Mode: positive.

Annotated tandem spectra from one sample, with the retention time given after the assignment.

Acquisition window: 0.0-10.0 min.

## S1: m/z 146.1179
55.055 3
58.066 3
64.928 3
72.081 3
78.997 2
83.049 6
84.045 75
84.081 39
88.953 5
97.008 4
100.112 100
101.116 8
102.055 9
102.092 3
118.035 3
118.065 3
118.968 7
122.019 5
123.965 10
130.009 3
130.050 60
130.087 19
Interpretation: Ion formula C7H16NO2+; adduct and structure open. Class: Carboxylic acids and derivatives. Confidence 1.00. Retention time: 0.7 min.
Peak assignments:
- 83.049 C5H7O+ (C2H9NO lost)
- 84.045 C4H6NO+ (C3H10O lost)
- 84.081 C5H10N+ (C2H6O2 lost)
- 100.112 C6H14N+ (CH2O2 lost)
- 102.055 C4H8NO2+ (C3H8 lost)
- 130.087 C6H12NO2+ (CH4 lost)

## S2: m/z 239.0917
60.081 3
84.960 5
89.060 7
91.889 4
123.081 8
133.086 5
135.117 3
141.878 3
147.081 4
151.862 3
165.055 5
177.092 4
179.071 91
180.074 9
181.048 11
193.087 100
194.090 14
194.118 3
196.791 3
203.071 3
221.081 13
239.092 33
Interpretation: C12H15O5+; most likely C12H14O5 as [M+H]+. No structure assigned. Confidence 0.95. Retention time: 2.9 min.
Peak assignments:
- 89.060 C4H9O2+
- 123.081 C8H11O+
- 147.081 C10H11O+ (C2H4O4 lost)
- 165.055 C9H9O3+ (C3H6O2 lost)
- 179.071 C10H11O3+ (C2H4O2 lost)
- 193.087 C11H13O3+ (CH2O2 lost)
- 221.081 C12H13O4+ (H2O lost)
- 239.092 precursor
Possible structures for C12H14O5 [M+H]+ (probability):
- 3-carboxy-4-methyl-5-propylene-2-furanpropanoic acid, CC=Cc1oc(CCC(=O)O)c(C(=O)O)c1C: 25%
- 3,4-dimethyl-5-carboxyethyl-2-furanacrylic acid, Cc1c(C=CC(=O)O)oc(CCC(=O)O)c1C: 14%
- CC1=CC(=O)C(CC(=O)O)(CC(=O)O)C(C)=C1: 4%
- CC1=CC=C(C)C(CC(=O)O)(CC(=O)O)C1=O: 3%
- none of these: 54%

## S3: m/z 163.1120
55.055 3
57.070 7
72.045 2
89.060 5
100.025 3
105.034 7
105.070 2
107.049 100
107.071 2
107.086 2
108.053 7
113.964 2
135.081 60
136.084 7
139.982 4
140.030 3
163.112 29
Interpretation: Ion formula C11H15O+; adduct and structure open. Confidence 1.00. Retention time: 3.9 min.
Peak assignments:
- 57.070 C4H9+
- 105.034 C7H5O+ (C4H10 lost)
- 107.049 C7H7O+ (C4H8 lost)
- 135.081 C9H11O+ (C2H4 lost)
- 163.112 precursor
Possible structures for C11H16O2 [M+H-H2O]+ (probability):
- 1-(4-ethoxyphenyl)propan-1-ol, CCOc1ccc(C(O)CC)cc1: 18%
- none of these: 82%

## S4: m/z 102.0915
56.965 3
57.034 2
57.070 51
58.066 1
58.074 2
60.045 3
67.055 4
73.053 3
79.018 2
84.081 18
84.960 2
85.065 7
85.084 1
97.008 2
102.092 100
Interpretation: Ion formula C5H12NO+; adduct and structure open. Confidence 1.00. Retention time: 0.7 min.
Peak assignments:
- 57.034 C3H5O+ (C2H7N lost)
- 57.070 C4H9+ (CH3NO lost)
- 60.045 C2H6NO+ (C3H6 lost)
- 67.055 C5H7+ (H2O + NH3 lost)
- 84.081 C5H10N+ (H2O lost)
- 85.065 C5H9O+ (NH3 lost)
- 102.092 precursor

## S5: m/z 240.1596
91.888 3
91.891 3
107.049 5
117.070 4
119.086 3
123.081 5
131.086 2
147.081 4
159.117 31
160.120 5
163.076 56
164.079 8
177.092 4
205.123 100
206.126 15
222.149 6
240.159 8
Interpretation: Ion formula C13H22NO3+; adduct and structure open. Class: Phenylpropanoic acids. Confidence 1.00. Retention time: 3.4 min.
Peak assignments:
- 107.049 C7H7O+
- 123.081 C8H11O+
- 159.117 C12H15+ (CH7NO3 lost)
- 163.076 C10H11O2+ (C3H11NO lost)
- 205.123 C13H17O2+ (H2O + NH3 lost)
- 222.149 C13H20NO2+ (H2O lost)
- 240.159 precursor

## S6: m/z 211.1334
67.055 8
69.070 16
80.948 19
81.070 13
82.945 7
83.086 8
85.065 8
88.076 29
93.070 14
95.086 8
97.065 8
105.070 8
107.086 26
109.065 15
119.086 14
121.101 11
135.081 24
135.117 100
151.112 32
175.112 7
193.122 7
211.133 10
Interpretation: Ion formula C12H19O3+; adduct and structure open. Confidence 0.99. Retention time: 3.4 min.
Peak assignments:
- 67.055 C5H7+
- 69.070 C5H9+
- 81.070 C6H9+
- 83.086 C6H11+
- 85.065 C5H9O+
- 93.070 C7H9+
- 95.086 C7H11+
- 97.065 C6H9O+
- 105.070 C8H9+
- 107.086 C8H11+
- 109.065 C7H9O+
- 119.086 C9H11+ (C3H8O3 lost)
- 121.101 C9H13+ (C3H6O3 lost)
- 135.081 C9H11O+ (C3H8O2 lost)
- 135.117 C10H15+ (C2H4O3 lost)
- 151.112 C10H15O+ (C2H4O2 lost)
- 175.112 C12H15O+ (2 H2O lost)
- 193.122 C12H17O2+ (H2O lost)
- 211.133 precursor

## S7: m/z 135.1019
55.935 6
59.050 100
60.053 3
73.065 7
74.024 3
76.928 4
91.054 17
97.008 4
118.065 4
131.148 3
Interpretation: C6H15O3+; most likely C6H14O3 as [M+H]+. No structure assigned. Class: Organooxygen compounds. Confidence 0.98. Retention time: 0.6 min.
Peak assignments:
- 59.050 C3H7O+ (C3H8O2 lost)
- 73.065 C4H9O+ (C2H6O2 lost)
Possible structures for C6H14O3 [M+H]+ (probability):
- Diglyme, COCCOCCOC: 44%
- poly(propylene glycol) macromolecule, CC(O)COC(C)CO: 4%
- none of these: 52%

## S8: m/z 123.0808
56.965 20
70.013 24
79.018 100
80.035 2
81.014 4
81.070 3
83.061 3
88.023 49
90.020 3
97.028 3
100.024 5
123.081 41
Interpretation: C8H11O+; most likely C8H10O as [M+H]+. No structure assigned. Confidence 0.98. Retention time: 3.7 min.
Peak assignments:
- 79.018 C5H3O+ (C3H8 lost)
- 123.081 precursor

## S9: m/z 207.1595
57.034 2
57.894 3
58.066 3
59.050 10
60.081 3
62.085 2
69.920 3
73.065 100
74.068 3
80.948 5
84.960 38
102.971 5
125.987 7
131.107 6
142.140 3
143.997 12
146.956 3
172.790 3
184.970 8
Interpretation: C10H23O4+; most likely C10H22O4 as [M+H]+. No structure assigned. Class: Organooxygen compounds. Confidence 0.94. Retention time: 2.7 min.
Peak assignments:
- 59.050 C3H7O+
- 73.065 C4H9O+
- 131.107 C7H15O2+ (C3H8O2 lost)
Possible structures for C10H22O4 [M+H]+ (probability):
- COCC(C)OCC(C)OCC(C)O: 48%
- 2-[2-(2-methoxypropoxy)propoxy]propan-1-ol, COC(C)COC(C)COC(C)CO: 11%
- 2-[1-(1-methoxypropan-2-yloxy)propan-2-yloxy]propan-1-ol, COCC(C)OCC(C)OC(C)CO: 4%
- 1-[1-(2-methoxypropoxy)propan-2-yloxy]propan-2-ol, COC(C)COCC(C)OCC(C)O: 4%
- none of these: 33%

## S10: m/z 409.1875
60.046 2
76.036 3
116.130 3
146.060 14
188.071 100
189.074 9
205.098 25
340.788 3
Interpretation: Ion formula C22H25N4O4+; adduct and structure open. Class: Indoles and derivatives. Confidence 0.99. Retention time: 1.0 min.
Peak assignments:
- 146.060 C9H8NO+
- 188.071 C11H10NO2+
- 205.098 C11H13N2O2+
Possible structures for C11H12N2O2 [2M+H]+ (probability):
- Tryptophan, NC(Cc1c[nH]c2ccccc12)C(=O)O: 30%
- none of these: 70%

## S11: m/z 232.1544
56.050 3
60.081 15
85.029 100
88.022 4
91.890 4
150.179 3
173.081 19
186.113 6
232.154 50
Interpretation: acylcarnitine; CAR 4:0; C11H21NO4; [M+H]+. The spectrum gives chain length, not branching or attachment site. Retention time: 0.6 min.
Peak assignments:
- 60.081 C3H10N+
- 85.029 C4H5O2+
- 173.081 C8H13O4+ (C3H9N lost)
- 186.113 C9H16NO3+ (C2H6O lost)
- 232.154 precursor

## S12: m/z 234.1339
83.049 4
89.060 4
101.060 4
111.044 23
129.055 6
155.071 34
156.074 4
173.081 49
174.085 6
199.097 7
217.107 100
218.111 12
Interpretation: Ion formula C10H20NO5+; adduct and structure open. Confidence 1.00. Retention time: 2.7 min.
Peak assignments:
- 89.060 C4H9O2+
- 111.044 C6H7O2+
- 129.055 C6H9O3+
- 155.071 C8H11O3+ (C2H9NO2 lost)
- 173.081 C8H13O4+ (C2H7NO lost)
- 199.097 C10H15O4+ (H2O + NH3 lost)
- 217.107 C10H17O5+ (NH3 lost)

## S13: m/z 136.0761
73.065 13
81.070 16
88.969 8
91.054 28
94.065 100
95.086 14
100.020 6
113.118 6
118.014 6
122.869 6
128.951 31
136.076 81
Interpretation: Ion formula C8H10NO+; adduct and structure open. Confidence 1.00. Retention time: 2.4 min.
Peak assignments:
- 81.070 C6H9+ (C2HNO lost)
- 91.054 C7H7+ (CH3NO lost)
- 94.065 C6H8N+ (C2H2O lost)
- 136.076 precursor

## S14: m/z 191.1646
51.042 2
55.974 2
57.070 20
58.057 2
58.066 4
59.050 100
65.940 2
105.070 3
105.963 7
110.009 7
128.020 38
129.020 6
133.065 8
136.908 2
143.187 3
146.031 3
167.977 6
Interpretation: C10H23O3+; most likely C10H22O3 as [M+H]+. No structure assigned. Class: Organooxygen compounds. Confidence 0.90. Retention time: 3.6 min.
Peak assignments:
- 57.070 C4H9+
- 59.050 C3H7O+
Possible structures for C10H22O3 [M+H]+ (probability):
- 1-(1-butoxypropan-2-yloxy)propan-2-ol, CCCCOCC(C)OCC(C)O: 27%
- 2-(2-butoxypropoxy)propan-1-ol, CCCCOC(C)COC(C)CO: 5%
- 3-(3-butoxypropoxy)propan-1-ol, CCCCOCCCOCCCO (in silico): 3%
- 1-(2-butoxypropoxy)propan-2-ol, CCCCOC(C)COCC(C)O: 3%
- none of these: 62%

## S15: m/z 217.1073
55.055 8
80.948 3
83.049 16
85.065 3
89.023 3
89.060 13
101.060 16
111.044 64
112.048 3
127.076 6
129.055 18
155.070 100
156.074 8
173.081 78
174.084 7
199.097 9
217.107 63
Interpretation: Ion formula C10H17O5+; adduct and structure open. Confidence 0.99. Retention time: 2.7 min.
Peak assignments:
- 55.055 C4H7+
- 83.049 C5H7O+
- 89.060 C4H9O2+
- 101.060 C5H9O2+
- 111.044 C6H7O2+
- 127.076 C7H11O2+ (C3H6O3 lost)
- 129.055 C6H9O3+ (C4H8O2 lost)
- 155.070 C8H11O3+ (C2H6O2 lost)
- 173.081 C8H13O4+ (C2H4O lost)
- 199.097 C10H15O4+ (H2O lost)
- 217.107 precursor

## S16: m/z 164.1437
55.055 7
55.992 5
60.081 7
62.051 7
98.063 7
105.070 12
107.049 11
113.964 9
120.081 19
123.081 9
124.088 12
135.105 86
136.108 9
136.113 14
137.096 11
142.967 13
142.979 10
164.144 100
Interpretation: C11H18N+; most likely C11H17N as [M+H]+. No structure assigned. Class: Benzene and substituted derivatives. Confidence 0.96. Retention time: 2.3 min.
Peak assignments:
- 55.055 C4H7+
- 60.081 C3H10N+
- 105.070 C8H9+ (C3H9N lost)
- 120.081 C8H10N+ (C3H8 lost)
- 135.105 C9H13N+•
- 136.113 C9H14N+ (C2H4 lost)
- 164.144 precursor
Possible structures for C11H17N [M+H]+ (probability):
- N,N-diethyl-3-methylaniline, CCN(CC)c1cccc(C)c1: 39%
- N,N-diethyl-4-methylaniline, CCN(CC)c1ccc(C)cc1: 4%
- none of these: 57%

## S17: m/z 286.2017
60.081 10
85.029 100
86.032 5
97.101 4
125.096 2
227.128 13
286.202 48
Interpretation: Ion formula C15H28NO4+; adduct and structure open. Class: Fatty Acyls. Confidence 1.00. Retention time: 3.1 min.
Peak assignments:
- 60.081 C3H10N+
- 85.029 C4H5O2+
- 227.128 C12H19O4+ (C3H9N lost)
- 286.202 precursor

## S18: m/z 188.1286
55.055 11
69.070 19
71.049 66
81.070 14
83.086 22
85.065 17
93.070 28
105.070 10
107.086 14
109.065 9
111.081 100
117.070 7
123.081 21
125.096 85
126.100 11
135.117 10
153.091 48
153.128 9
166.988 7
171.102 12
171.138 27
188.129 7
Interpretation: C9H18NO3+; most likely C9H14O3 as [M+NH4]+. No structure assigned. Confidence 0.90. Retention time: 2.4 min.
Peak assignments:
- 55.055 C4H7+
- 69.070 C5H9+
- 71.049 C4H7O+
- 81.070 C6H9+
- 83.086 C6H11+
- 85.065 C5H9O+
- 93.070 C7H9+ (C2H9NO3 lost)
- 105.070 C8H9+ (CH9NO3 lost)
- 107.086 C8H11+ (CH7NO3 lost)
- 109.065 C7H9O+ (C2H9NO2 lost)
- 111.081 C7H11O+ (C2H7NO2 lost)
- 117.070 C9H9+ (H9NO3 lost)
- 123.081 C8H11O+ (CH7NO2 lost)
- 125.096 C8H13O+ (CH5NO2 lost)
- 153.091 C9H13O2+ (H2O + NH3 lost)
- 171.102 C9H15O3+ (NH3 lost)
- 188.129 precursor

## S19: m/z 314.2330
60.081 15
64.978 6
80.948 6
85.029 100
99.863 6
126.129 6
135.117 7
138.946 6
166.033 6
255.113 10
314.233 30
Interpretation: Ion formula C17H32NO4+; adduct and structure open. Class: Fatty Acyls. Confidence 1.00. Retention time: 3.8 min.
Peak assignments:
- 60.081 C3H10N+
- 85.029 C4H5O2+
- 126.129 C8H16N+
- 135.117 C10H15+
- 314.233 precursor
